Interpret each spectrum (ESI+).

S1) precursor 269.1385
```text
107.0856(501) = C8H11+ (C6H10O5 lost)
135.0810(1000) = C9H11O+ (C5H10O4 lost)
136.0829(113)
163.0751(892) = C10H11O2+ (C4H10O3 lost)
167.1062(167) = C10H15O2+ (C4H6O3 lost)
181.1229(681) = C11H17O2+ (C3H4O3 lost)
182.1234(137)
195.1013(156) = C11H15O3+ (C3H6O2 lost)
209.1175(253) = C12H17O3+ (C2H4O2 lost)
241.1440(122) = C13H21O4+ (CO lost)
```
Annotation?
The ion is C14H21O5+. It comes off at 335 s.

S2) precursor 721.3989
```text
120.0820(322) = C5H11FNO+
133.1024(154) = C7H14FO+
135.1176(255)
146.0580(149)
220.2016(214) = C10H26N3O2+
367.2769(131) = C21H36FN2O2+
381.0938(180)
439.1903(268)
719.2858(200)
721.3975(1000) = C41H50FN8O3+ precursor
```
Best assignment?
Ion C41H50FN8O3+; neutral C41H49FN8O3, RDBE 21; structure open. It comes off at 349 s.

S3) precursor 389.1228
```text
313.0700(68) = C17H13O6+ (C3H8O2 lost)
331.0814(174) = C17H15O7+ (C3H6O lost)
332.0850(34)
341.0631(32)
349.1394(36)
356.0883(141) = C19H16O7+•
359.0749(63) = C18H15O8+ (C2H6 lost)
373.0939(49)
374.1024(67)
389.1227(1000) = C20H21O8+ precursor
```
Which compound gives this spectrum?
Formula C20H20O8, ion [M+H]+. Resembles Artemetin (COc1ccc(-c2oc3cc(OC)c(OC)c(O)c3c(=O)c2OC)cc1OC) but not peak for peak; possibly an isomer. It comes off at 354 s.

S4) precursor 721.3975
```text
93.0693(69) = C7H9+
120.0795(122)
152.1426(153) = C10H18N+
220.2060(368)
221.2136(141) = C10H26FN4+
309.2007(74) = C22H26F+
323.1453(97) = C21H20FO2+
480.7040(70)
693.4002(105) = C40H50FN8O2+ (CO lost)
721.3990(1000) = C41H50FN8O3+ precursor
```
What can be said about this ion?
C41H50FN8O3+ fits the precursor and fragments; [M+H]+ of C41H49FN8O3. Structure not assigned. It comes off at 348 s.

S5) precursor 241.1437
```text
107.0851(650) = C8H11+ (C5H10O4 lost)
131.0485(137) = C9H7O+ (C4H14O3 lost)
135.0803(1000) = C9H11O+ (C4H10O3 lost)
163.0750(866) = C10H11O2+ (C3H10O2 lost)
181.1219(570) = C11H17O2+ (C2H4O2 lost)
189.0528(125)
209.1196(182)
219.0371(131)
226.0503(136)
235.0542(154)
```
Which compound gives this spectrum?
Likely formula C13H20O4 ([M+H]+, ion C13H21O4+). It comes off at 334 s.

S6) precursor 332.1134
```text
256.0624(92)
271.0854(77)
284.0536(136)
286.0717(77) = C15H12NO5+ (C2H6O lost)
288.0874(181) = C15H14NO5+ (C2H4O lost)
299.0793(263) = C16H13NO5+•
300.0813(62)
302.0672(142)
317.0888(72) = C16H15NO6+•
332.1140(1000) = C17H18NO6+ precursor
```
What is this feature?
Likely formula C17H17NO6 ([M+H]+, ion C17H18NO6+). Likely class: Quinolines and derivatives. It comes off at 326 s.

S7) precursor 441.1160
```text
398.0996(5)
411.0047(5)
411.0700(184) = C19H16NaO9+ (C2H6 lost)
412.0719(44)
413.0668(9)
426.0939(61)
427.0988(10)
441.1171(1000) = C21H22NaO9+ precursor
```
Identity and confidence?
Likely formula C21H22O9 ([M+Na]+, ion C21H22NaO9+). It comes off at 337 s.
Candidates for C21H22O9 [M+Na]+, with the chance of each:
- 0.16 Natsudaidain, COc1ccc(-c2oc3c(OC)c(OC)c(OC)c(OC)c3c(=O)c2O)cc1OC
- 0.04 Gardenin A, COc1cc(-c2cc(=O)c3c(O)c(OC)c(OC)c(OC)c3o2)cc(OC)c1OC
- 0.04 COc1ccc(-c2oc3c(OC)c(OC)c(OC)c(O)c3c(=O)c2OC)cc1OC
- 0.76 other

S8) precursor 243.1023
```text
122.0712(72)
131.0483(191) = C9H7O+ (C6H8O2 lost)
159.0434(78) = C10H7O2+ (C5H8O lost)
175.0385(138) = C10H7O3+ (C5H8 lost)
187.0403(154)
189.0544(666) = C11H9O3+ (C4H6 lost)
201.0536(209) = C12H9O3+ (C3H6 lost)
213.0540(79) = C13H9O3+ (C2H6 lost)
214.0578(72)
243.1018(1000) = C15H15O3+ precursor
```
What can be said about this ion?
The ion is C15H15O3+. Likely class: Coumarins and derivatives. It comes off at 347 s.

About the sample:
Species: Citrus sinensis
Acquired on: maXis 4G
Preparation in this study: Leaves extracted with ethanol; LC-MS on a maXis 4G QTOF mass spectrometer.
Material: leaf
Extract: ethanol
Method: maXis 4G LC-MS
Study: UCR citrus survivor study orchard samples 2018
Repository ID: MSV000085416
